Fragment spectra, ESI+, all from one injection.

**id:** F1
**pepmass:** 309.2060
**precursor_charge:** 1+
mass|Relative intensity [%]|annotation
81.070|8|C6H9+
115.039|18|C5H7O3+
119.086|6|C9H11+
121.065|7|C8H9O+
133.101|14|C10H13+
137.060|10|C8H9O2+
161.096|14|C11H13O+
165.055|22|C9H9O3+
175.112|15|C12H15O+
179.107|11|C11H15O2+
193.122|18|C12H17O2+
203.107|9|
221.117|100|C13H17O3+
235.133|26|C14H19O3+
253.144|76|C14H21O4+
277.180|9|C17H25O3+
291.196|43|C18H27O3+
309.206|61|C18H29O4+ precursor
Result: Ion formula C18H29O4+; adduct and structure open. Estimated probability 0.98. Retention 601 s.

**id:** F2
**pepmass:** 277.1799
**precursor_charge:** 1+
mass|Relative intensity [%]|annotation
95.086|14|C7H11+
115.039|65|C5H7O3+
119.086|15|C9H11+
129.070|14|C10H9+
143.085|18|C11H11+
157.101|34|C12H13+
161.096|18|C11H13O+
163.076|29|C10H11O2+
171.117|14|C13H15+
189.091|20|C12H13O2+
199.148|72|C15H19+
203.107|26|C13H15O2+
203.143|16|C14H19O+
217.159|28|C15H21O+
227.143|14|C16H19O+
245.117|86|
245.154|100|C16H21O2+
277.181|25|C17H25O3+ precursor
Result: Ion formula C17H25O3+; adduct and structure open. Estimated probability 0.99. Retention 603 s.

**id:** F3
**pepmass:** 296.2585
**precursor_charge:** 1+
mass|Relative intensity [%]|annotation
81.070|51|C6H9+
83.086|13|C6H11+
85.101|19|C6H13+
93.070|18|C7H9+
95.086|58|C7H11+
107.086|16|C8H11+
109.101|42|C8H13+
113.096|20|C7H13O+
121.101|23|C9H13+
123.117|18|C9H15+
133.101|15|C10H13+
135.117|20|C10H15+
149.133|14|C11H17+
153.128|19|C10H17O+
243.211|11|C18H27+
261.221|23|C18H29O+
279.232|100|C18H31O2+
296.259|30|C18H34NO2+ precursor
Result: Ion formula C18H34NO2+; adduct and structure open. Estimated probability 1.00. Retention 603 s.

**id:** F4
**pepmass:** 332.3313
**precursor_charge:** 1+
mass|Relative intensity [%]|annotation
91.054|13|C7H7+
119.086|100|C9H11+
121.101|3|
181.159|16|
212.237|15|C14H30N+
214.253|3|
223.169|5|
240.269|3|
251.164|20|
269.175|58|
283.191|11|
332.333|70|C23H42N+ precursor
Result: Ion formula C23H42N+; adduct and structure open. Estimated probability 0.96. Retention 604 s.

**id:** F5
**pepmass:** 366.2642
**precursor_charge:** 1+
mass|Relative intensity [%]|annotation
81.070|19|C6H9+
91.054|33|C7H7+
93.070|24|C7H9+
101.060|28|C5H9O2+
105.070|19|C8H9+
107.049|30|C7H7O+
107.086|21|C8H11+
119.086|22|C9H11+
121.101|19|C9H13+
131.086|24|C10H11+
145.101|29|C11H13+
149.096|100|C10H13O+
159.117|20|C12H15+
161.133|22|C12H17+
203.143|22|C14H19O+
221.154|45|C14H21O2+
253.179|46|C15H25O3+
331.227|26|C21H31O3+
Result: Ion formula C21H36NO4+; adduct and structure open. Estimated probability 1.00. Retention 607 s.

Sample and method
Source given for the study: Ocean Environmental Samples
Instrument: Q Exactive
Study design: Environmental ocean samples from a plumes and blooms study were profiled by untargeted LC-MS on a Q Exactive. Domoic acid and related standards are included as reference compounds.
Method: Q Exactive LC-MS
Title: 220420 PlumesBlooms EnvMetabOrbi
